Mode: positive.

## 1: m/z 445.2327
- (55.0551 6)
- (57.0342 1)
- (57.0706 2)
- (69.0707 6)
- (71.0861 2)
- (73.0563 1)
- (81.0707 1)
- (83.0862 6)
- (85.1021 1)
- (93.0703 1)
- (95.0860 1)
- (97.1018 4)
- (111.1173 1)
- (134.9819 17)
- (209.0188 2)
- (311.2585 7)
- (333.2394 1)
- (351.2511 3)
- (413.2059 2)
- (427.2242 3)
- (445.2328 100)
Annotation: C20H39NaO7P+; most likely C20H39O7P as [M+Na]+. No structure assigned. Estimated probability 0.92. CE 27.5.
Peak formulas, by exact mass: 55.0551: C4H7+; 57.0342: C3H5O+; 57.0706: C4H9+; 69.0707: C5H9+; 71.0861: C5H11+; 81.0707: C6H9+; 83.0862: C6H11+; 85.1021: C6H13+; 93.0703: C7H9+; 95.0860: C7H11+; 97.1018: C7H13+; 111.1173: C8H15+; 134.9819: CH5NaO4P+; 209.0188: C4H11NaO6P+; 311.2585: C19H35O3+; 351.2511: C19H36NaO4+ loss of CH3O3P; 427.2242: C20H37NaO6P+ loss of H2O; 445.2328: precursor
Structure candidates for C20H39O7P [M+Na]+, most likely first: CCCCCCC=CCCCCCCCC(=O)OCC(O)COP(=O)(O)OC (in silico) 17%; not listed 83%

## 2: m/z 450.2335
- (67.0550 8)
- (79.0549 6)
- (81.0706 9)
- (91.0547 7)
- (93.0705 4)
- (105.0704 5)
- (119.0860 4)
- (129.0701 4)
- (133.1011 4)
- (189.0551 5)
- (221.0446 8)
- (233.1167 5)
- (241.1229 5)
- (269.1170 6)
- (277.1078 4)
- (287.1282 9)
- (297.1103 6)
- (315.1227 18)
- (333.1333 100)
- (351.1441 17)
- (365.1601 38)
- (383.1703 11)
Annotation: C20H36NO10+; most likely C20H32O10 as [M+NH4]+. No structure assigned. Estimated probability 0.98. CE 27.5.
Peak formulas, by exact mass: 67.0550: C5H7+; 79.0549: C6H7+; 81.0706: C6H9+; 91.0547: C7H7+; 93.0705: C7H9+; 105.0704: C8H9+; 189.0551: C11H9O3+; 221.0446: C11H9O5+; 241.1229: C16H17O2+; 287.1282: C17H19O4+; 333.1333: C18H21O6+; 351.1441: C18H23O7+ loss of C2H13NO3; 365.1601: C19H25O7+ loss of CH11NO3; 383.1703: C19H27O8+ loss of CH9NO2

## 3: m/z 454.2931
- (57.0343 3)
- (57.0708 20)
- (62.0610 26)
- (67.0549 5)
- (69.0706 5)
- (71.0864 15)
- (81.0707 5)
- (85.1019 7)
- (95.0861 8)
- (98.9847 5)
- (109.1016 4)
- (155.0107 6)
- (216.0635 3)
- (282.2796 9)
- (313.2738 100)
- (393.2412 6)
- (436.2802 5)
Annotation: Fragments are those of a lysophosphatidylethanolamine. Mass fits LPE 16:0, C21H44NO7P, as [M+H]+. Branching and the place of the chain on the backbone are not determined. CE 27.5.
Peak formulas, by exact mass: 57.0708: C4H9+; 62.0610: C2H8NO+; 67.0549: C5H7+; 69.0706: C5H9+; 71.0864: C5H11+; 81.0707: C6H9+; 85.1019: C6H13+; 95.0861: C7H11+; 98.9847: H4O4P+; 109.1016: C8H13+; 155.0107: C3H8O5P+; 282.2796: C18H36NO+; 313.2738: C19H37O3+; 393.2412: C19H38O6P+ loss of C2H7NO

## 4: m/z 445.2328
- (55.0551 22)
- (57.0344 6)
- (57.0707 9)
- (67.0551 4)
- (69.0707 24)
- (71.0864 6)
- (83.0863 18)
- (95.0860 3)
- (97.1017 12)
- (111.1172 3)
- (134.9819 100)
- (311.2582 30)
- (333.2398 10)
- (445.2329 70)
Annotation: C20H39NaO7P+; most likely C20H39O7P as [M+Na]+. No structure assigned. Class: Glycerophospholipids. Estimated probability 0.93. CE 27.5.
Peak formulas, by exact mass: 55.0551: C4H7+; 57.0344: C3H5O+; 57.0707: C4H9+; 69.0707: C5H9+; 71.0864: C5H11+; 83.0863: C6H11+; 97.1017: C7H13+; 134.9819: CH5NaO4P+; 311.2582: C19H35O3+; 445.2329: precursor
Structure candidates for C20H39O7P [M+Na]+, most likely first: CCCCCCC=CCCCCCCCC(=O)OCC(O)COP(=O)(O)OC (in silico) 17%; not listed 83%

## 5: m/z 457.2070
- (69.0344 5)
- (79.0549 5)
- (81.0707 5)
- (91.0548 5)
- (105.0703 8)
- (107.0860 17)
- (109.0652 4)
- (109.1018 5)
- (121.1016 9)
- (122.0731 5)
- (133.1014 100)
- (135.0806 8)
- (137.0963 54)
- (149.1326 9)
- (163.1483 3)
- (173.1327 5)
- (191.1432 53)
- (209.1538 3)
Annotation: Ion formula C22H33O10+; adduct and structure open. Class: Fatty Acyls. Estimated probability 0.98. CE 27.5.
Peak formulas, by exact mass: 69.0344: C4H5O+; 79.0549: C6H7+; 81.0707: C6H9+; 91.0548: C7H7+; 105.0703: C8H9+; 107.0860: C8H11+; 109.1018: C8H13+; 121.1016: C9H13+; 133.1014: C10H13+; 135.0806: C9H11O+; 137.0963: C9H13O+; 149.1326: C11H17+; 173.1327: C13H17+; 191.1432: C13H19O+

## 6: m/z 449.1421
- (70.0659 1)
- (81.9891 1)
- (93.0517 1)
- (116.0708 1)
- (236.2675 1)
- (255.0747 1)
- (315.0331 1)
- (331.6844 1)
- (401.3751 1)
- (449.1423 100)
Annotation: No annotation. CE 27.5.

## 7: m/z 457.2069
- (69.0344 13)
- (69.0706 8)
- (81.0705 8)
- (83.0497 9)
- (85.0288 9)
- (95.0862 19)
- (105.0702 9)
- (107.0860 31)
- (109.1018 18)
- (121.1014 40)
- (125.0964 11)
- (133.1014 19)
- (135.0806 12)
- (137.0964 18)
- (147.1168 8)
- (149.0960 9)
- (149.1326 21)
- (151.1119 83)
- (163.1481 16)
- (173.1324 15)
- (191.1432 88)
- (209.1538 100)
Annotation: C22H33O10+; most likely C22H32O10 as [M+H]+. No structure assigned. Estimated probability 0.91. CE 27.5.
Peak formulas, by exact mass: 69.0344: C4H5O+; 69.0706: C5H9+; 81.0705: C6H9+; 83.0497: C5H7O+; 85.0288: C4H5O2+; 95.0862: C7H11+; 105.0702: C8H9+; 107.0860: C8H11+; 109.1018: C8H13+; 121.1014: C9H13+; 125.0964: C8H13O+; 133.1014: C10H13+; 135.0806: C9H11O+; 137.0964: C9H13O+; 147.1168: C11H15+; 149.0960: C10H13O+; 149.1326: C11H17+; 151.1119: C10H15O+; 163.1481: C12H19+; 173.1324: C13H17+; 191.1432: C13H19O+; 209.1538: C13H21O2+
Structure candidates for C22H32O10 [M+H]+, most likely first: CC1=CC(=O)CC(C)(C)C1C=CC(C)OC1OC(COC(=O)CC(=O)O)C(O)C(O)C1O (in silico) 14%; not listed 86%

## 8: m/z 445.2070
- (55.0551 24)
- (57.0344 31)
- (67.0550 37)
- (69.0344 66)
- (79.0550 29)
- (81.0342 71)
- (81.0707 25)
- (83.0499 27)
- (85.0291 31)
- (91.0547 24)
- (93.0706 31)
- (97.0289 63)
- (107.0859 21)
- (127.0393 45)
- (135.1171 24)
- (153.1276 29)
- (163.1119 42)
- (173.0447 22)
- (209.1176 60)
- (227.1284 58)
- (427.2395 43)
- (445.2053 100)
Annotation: Ion formula C21H33O10+; adduct and structure open. Estimated probability 0.93. CE 27.5.
Peak formulas, by exact mass: 55.0551: C4H7+; 57.0344: C3H5O+; 67.0550: C5H7+; 69.0344: C4H5O+; 79.0550: C6H7+; 81.0342: C5H5O+; 81.0707: C6H9+; 83.0499: C5H7O+; 85.0291: C4H5O2+; 91.0547: C7H7+; 93.0706: C7H9+; 97.0289: C5H5O2+; 107.0859: C8H11+; 127.0393: C6H7O3+; 135.1171: C10H15+; 153.1276: C10H17O+; 163.1119: C11H15O+; 173.0447: C7H9O5+; 209.1176: C12H17O3+; 227.1284: C12H19O4+; 445.2053: precursor

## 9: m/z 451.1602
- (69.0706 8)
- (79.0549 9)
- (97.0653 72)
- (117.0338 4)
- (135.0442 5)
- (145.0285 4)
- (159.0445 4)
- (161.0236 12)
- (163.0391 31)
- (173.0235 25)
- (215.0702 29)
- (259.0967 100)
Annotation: Ion formula probably C22H27O10+. Estimated probability 0.82. CE 27.5.
Peak formulas, by exact mass: 69.0706: C5H9+; 79.0549: C6H7+; 97.0653: C6H9O+; 135.0442: C8H7O2+; 145.0285: C9H5O2+; 159.0445: C10H7O2+; 161.0236: C9H5O3+; 163.0391: C9H7O3+; 215.0702: C13H11O3+; 259.0967: C15H15O4+

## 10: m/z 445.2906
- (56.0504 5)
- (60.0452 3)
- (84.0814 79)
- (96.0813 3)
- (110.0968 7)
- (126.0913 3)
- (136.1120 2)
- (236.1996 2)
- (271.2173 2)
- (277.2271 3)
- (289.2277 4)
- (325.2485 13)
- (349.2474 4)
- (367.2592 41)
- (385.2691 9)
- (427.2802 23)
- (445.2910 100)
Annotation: C22H41N2O7+; most likely C22H40N2O7 as [M+H]+. No structure assigned. Estimated probability 0.98. CE 27.5.
Peak formulas, by exact mass: 56.0504: C3H6N+; 60.0452: C2H6NO+; 84.0814: C5H10N+; 110.0968: C7H12N+; 367.2592: C20H35N2O4+ loss of C2H6O3; 427.2802: C22H39N2O6+ loss of H2O; 445.2910: precursor
Structure candidates for C22H40N2O7 [M+H]+, most likely first: Broussonetine J, CC(=O)N1CCCCC1C(O)C(O)CCCCCCC1C(O)C(O)C(CO)N1C(C)=O 13%; not listed 87%

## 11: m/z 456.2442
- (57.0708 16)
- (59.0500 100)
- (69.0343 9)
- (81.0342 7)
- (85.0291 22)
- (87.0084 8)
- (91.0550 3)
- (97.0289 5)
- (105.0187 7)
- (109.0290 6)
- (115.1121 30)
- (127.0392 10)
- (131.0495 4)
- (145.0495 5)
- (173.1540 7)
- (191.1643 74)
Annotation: C19H38NO11+; most likely C19H34O11 as [M+NH4]+. No structure assigned. Estimated probability 0.98. CE 27.5.
Peak formulas, by exact mass: 57.0708: C4H9+; 59.0500: C3H7O+; 69.0343: C4H5O+; 81.0342: C5H5O+; 85.0291: C4H5O2+; 87.0084: C3H3O3+; 97.0289: C5H5O2+; 105.0187: C3H5O4+; 109.0290: C6H5O2+; 115.1121: C7H15O+; 127.0392: C6H7O3+; 145.0495: C6H9O4+; 173.1540: C10H21O2+; 191.1643: C10H23O3+

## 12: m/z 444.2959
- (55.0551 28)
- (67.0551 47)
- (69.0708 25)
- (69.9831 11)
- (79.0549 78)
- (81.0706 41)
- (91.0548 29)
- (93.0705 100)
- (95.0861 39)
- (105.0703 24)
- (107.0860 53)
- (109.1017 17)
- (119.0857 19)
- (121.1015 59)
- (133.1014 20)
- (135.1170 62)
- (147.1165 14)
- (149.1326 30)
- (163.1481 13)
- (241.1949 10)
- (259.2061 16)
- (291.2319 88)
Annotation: Ion formula C23H42NO7+; adduct and structure open. Estimated probability 0.99. CE 27.5.
Peak formulas, by exact mass: 55.0551: C4H7+; 67.0551: C5H7+; 69.0708: C5H9+; 79.0549: C6H7+; 81.0706: C6H9+; 91.0548: C7H7+; 93.0705: C7H9+; 95.0861: C7H11+; 105.0703: C8H9+; 107.0860: C8H11+; 109.1017: C8H13+; 119.0857: C9H11+; 121.1015: C9H13+; 133.1014: C10H13+; 135.1170: C10H15+; 147.1165: C11H15+; 149.1326: C11H17+; 163.1481: C12H19+; 241.1949: C18H25+; 291.2319: C19H31O2+

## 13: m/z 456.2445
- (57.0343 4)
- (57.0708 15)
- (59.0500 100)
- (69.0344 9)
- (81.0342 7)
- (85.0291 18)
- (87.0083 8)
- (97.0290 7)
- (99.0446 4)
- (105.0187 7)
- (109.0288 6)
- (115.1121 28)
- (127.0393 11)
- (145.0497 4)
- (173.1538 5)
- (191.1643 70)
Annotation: C19H38NO11+; most likely C19H34O11 as [M+NH4]+. No structure assigned. Estimated probability 0.98. CE 27.5.
Peak formulas, by exact mass: 57.0708: C4H9+; 59.0500: C3H7O+; 69.0344: C4H5O+; 81.0342: C5H5O+; 85.0291: C4H5O2+; 87.0083: C3H3O3+; 97.0290: C5H5O2+; 105.0187: C3H5O4+; 109.0288: C6H5O2+; 115.1121: C7H15O+; 127.0393: C6H7O3+; 173.1538: C10H21O2+; 191.1643: C10H23O3+

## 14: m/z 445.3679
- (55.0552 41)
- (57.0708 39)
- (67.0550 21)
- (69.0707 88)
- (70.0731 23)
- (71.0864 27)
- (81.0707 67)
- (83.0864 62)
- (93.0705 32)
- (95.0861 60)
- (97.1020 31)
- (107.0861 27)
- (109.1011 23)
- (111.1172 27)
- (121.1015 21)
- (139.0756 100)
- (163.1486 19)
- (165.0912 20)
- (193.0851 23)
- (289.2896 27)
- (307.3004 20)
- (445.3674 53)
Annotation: Ion formula C29H49O3+; adduct and structure open. Estimated probability 0.98. CE 27.5.
Peak formulas, by exact mass: 55.0552: C4H7+; 57.0708: C4H9+; 67.0550: C5H7+; 69.0707: C5H9+; 71.0864: C5H11+; 81.0707: C6H9+; 83.0864: C6H11+; 93.0705: C7H9+; 95.0861: C7H11+; 97.1020: C7H13+; 107.0861: C8H11+; 109.1011: C8H13+; 111.1172: C8H15+; 121.1015: C9H13+; 139.0756: C8H11O2+; 163.1486: C12H19+; 165.0912: C10H13O2+; 289.2896: C21H37+; 307.3004: C21H39O+; 445.3674: precursor
Structure candidates for C29H48O3 [M+H]+, most likely first: Cc1c(C)c2c(c(C=O)c1O)CCC(C)(CCCC(C)CCCC(C)CCCC(C)C)O2 8%; CC(=CCC1=C(C)C(=O)C2(C)OC2(C)C1=O)CCCC(C)CCCC(C)CCCC(C)C 4%; not listed 88%

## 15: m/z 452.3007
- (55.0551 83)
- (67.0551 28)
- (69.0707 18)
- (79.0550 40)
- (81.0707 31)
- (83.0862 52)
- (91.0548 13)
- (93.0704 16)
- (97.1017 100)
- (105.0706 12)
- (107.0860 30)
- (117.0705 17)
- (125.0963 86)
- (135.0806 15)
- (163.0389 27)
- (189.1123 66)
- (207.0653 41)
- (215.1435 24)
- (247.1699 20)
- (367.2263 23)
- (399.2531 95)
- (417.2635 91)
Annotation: C25H42NO6+; most likely C25H38O6 as [M+NH4]+. No structure assigned. Estimated probability 0.98. CE 27.5.
Peak formulas, by exact mass: 55.0551: C4H7+; 67.0551: C5H7+; 69.0707: C5H9+; 79.0550: C6H7+; 81.0707: C6H9+; 83.0862: C6H11+; 91.0548: C7H7+; 93.0704: C7H9+; 97.1017: C7H13+; 105.0706: C8H9+; 107.0860: C8H11+; 117.0705: C9H9+; 125.0963: C8H13O+; 135.0806: C9H11O+; 163.0389: C9H7O3+; 189.1123: C9H17O4+; 207.0653: C11H11O4+; 215.1435: C15H19O+; 247.1699: C16H23O2+; 399.2531: C25H35O4+ loss of 2 H2O + NH3

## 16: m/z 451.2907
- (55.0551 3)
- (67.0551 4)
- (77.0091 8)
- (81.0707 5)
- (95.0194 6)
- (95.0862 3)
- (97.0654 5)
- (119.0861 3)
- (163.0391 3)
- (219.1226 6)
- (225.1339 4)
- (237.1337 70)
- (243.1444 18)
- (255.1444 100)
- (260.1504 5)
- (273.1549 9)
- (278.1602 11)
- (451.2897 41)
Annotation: Unassigned. CE 27.5.

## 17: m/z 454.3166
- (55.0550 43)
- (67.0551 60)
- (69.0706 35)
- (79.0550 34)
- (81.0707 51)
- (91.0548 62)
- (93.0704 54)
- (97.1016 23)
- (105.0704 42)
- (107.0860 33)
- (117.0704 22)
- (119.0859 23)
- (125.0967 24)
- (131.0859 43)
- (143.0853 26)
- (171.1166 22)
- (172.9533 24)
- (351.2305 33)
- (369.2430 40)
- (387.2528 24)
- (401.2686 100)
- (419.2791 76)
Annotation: C25H44NO6+; most likely C25H40O6 as [M+NH4]+. No structure assigned. Estimated probability 0.95. CE 27.5.
Peak formulas, by exact mass: 55.0550: C4H7+; 67.0551: C5H7+; 69.0706: C5H9+; 79.0550: C6H7+; 81.0707: C6H9+; 91.0548: C7H7+; 93.0704: C7H9+; 97.1016: C7H13+; 105.0704: C8H9+; 107.0860: C8H11+; 117.0704: C9H9+; 119.0859: C9H11+; 125.0967: C8H13O+; 131.0859: C10H11+; 143.0853: C11H11+; 171.1166: C13H15+; 369.2430: C24H33O3+ loss of CH11NO3; 401.2686: C25H37O4+ loss of 2 H2O + NH3

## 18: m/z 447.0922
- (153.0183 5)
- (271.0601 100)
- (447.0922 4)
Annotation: C21H19O11+; most likely C21H18O11 as [M+H]+. No structure assigned. Estimated probability 0.99. CE 27.5.
Peak formulas, by exact mass: 153.0183: C7H5O4+; 271.0601: C15H11O5+; 447.0922: precursor
Structure candidates for C21H18O11 [M+H]+, most likely first: O=C(O)C1OC(Oc2cc(O)c3c(=O)c(-c4ccc(O)cc4)coc3c2)C(O)C(O)C1O 16%; not listed 84%

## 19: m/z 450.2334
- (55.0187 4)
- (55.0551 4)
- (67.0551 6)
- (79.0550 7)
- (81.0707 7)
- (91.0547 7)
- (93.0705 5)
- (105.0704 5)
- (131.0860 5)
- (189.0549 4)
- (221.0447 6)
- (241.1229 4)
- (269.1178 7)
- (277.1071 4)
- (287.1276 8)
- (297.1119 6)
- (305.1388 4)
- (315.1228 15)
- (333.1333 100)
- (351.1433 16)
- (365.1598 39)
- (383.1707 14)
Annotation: C20H36NO10+; most likely C20H32O10 as [M+NH4]+. No structure assigned. Estimated probability 0.98. CE 27.5.
Peak formulas, by exact mass: 55.0187: C3H3O+; 55.0551: C4H7+; 67.0551: C5H7+; 79.0550: C6H7+; 81.0707: C6H9+; 91.0547: C7H7+; 93.0705: C7H9+; 105.0704: C8H9+; 131.0860: C10H11+; 189.0549: C11H9O3+; 221.0447: C11H9O5+; 241.1229: C16H17O2+; 305.1388: C17H21O5+; 333.1333: C18H21O6+; 365.1598: C19H25O7+ loss of CH11NO3; 383.1707: C19H27O8+ loss of CH9NO2

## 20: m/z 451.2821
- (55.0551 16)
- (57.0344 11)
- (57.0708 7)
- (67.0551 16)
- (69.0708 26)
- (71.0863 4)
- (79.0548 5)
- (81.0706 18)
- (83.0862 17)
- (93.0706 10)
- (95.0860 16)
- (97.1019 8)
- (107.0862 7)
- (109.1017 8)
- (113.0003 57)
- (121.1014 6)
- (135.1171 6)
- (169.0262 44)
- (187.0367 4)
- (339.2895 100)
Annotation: Level 3: related to LPA 18:1, with +CH2 (+14.0157 Da). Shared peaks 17, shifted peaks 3. Formula C22H43O7P, [M+H]+. Treat the relationship as a lead only. CE 27.5.
Peak formulas, by exact mass: 81.0706: C6H9+; 83.0862: C6H11+; 93.0706: C7H9+; 95.0860: C7H11+; 97.1019: C7H13+; 107.0862: C8H11+; 109.1017: C8H13+; 113.0003: CH6O4P+; 121.1014: C9H13+; 135.1171: C10H15+; 169.0262: C4H10O5P+; 187.0367: C4H12O6P+; 339.2895: C21H39O3+

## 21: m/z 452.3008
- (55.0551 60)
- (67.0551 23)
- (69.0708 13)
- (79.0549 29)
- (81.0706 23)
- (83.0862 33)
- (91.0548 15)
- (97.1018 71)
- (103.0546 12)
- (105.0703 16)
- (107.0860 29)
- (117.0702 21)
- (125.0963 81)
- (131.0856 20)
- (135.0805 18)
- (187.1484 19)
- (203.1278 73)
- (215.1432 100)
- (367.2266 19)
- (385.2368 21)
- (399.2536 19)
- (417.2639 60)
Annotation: C25H42NO6+; most likely C25H38O6 as [M+NH4]+. No structure assigned. Estimated probability 0.98. CE 27.5.
Peak formulas, by exact mass: 55.0551: C4H7+; 67.0551: C5H7+; 69.0708: C5H9+; 79.0549: C6H7+; 81.0706: C6H9+; 83.0862: C6H11+; 91.0548: C7H7+; 97.1018: C7H13+; 103.0546: C8H7+; 105.0703: C8H9+; 107.0860: C8H11+; 117.0702: C9H9+; 125.0963: C8H13O+; 131.0856: C10H11+; 135.0805: C9H11O+; 187.1484: C14H19+; 203.1278: C10H19O4+; 215.1432: C15H19O+; 399.2536: C25H35O4+ loss of 2 H2O + NH3; 417.2639: C25H37O5+ loss of H2O + NH3

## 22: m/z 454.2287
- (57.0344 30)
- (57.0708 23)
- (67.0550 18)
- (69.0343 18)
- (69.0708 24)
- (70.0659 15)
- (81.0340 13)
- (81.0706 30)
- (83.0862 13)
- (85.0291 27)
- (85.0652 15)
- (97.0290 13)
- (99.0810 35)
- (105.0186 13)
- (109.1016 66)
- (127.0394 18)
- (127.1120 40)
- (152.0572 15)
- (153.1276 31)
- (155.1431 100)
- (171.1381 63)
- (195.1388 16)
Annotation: C19H36NO11+; most likely C19H32O11 as [M+NH4]+. No structure assigned. Estimated probability 0.97. CE 27.5.
Peak formulas, by exact mass: 57.0344: C3H5O+; 57.0708: C4H9+; 67.0550: C5H7+; 69.0343: C4H5O+; 69.0708: C5H9+; 81.0340: C5H5O+; 81.0706: C6H9+; 83.0862: C6H11+; 85.0291: C4H5O2+; 85.0652: C5H9O+; 97.0290: C5H5O2+; 99.0810: C6H11O+; 105.0186: C3H5O4+; 109.1016: C8H13+; 127.0394: C6H7O3+; 127.1120: C8H15O+; 153.1276: C10H17O+; 155.1431: C10H19O+; 171.1381: C10H19O2+; 195.1388: C12H19O2+

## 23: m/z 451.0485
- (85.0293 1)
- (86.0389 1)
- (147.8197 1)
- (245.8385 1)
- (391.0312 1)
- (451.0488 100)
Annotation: Unassigned. CE 27.5.

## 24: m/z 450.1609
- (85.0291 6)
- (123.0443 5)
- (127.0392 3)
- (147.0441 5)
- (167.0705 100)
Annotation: C18H28NO12+; most likely C18H24O12 as [M+NH4]+. No structure assigned. Estimated probability 0.98. CE 27.5.
Peak formulas, by exact mass: 85.0291: C4H5O2+; 123.0443: C7H7O2+; 147.0441: C9H7O2+; 167.0705: C9H11O3+

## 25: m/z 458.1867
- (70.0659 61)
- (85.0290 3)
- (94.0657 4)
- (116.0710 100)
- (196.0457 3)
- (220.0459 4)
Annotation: Ion formula C17H32NO13+; adduct and structure open. Estimated probability 0.97. CE 27.5.
Peak formulas, by exact mass: 70.0659: C4H8N+; 116.0710: C5H10NO2+; 220.0459: C7H10NO7+

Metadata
Species named by the depositors: Broussonetia papyrifera
Instrument: Q Exactive
Data set: Reference metabolome of Broussonetia papyrifera, several tissues, redundant spectra removed
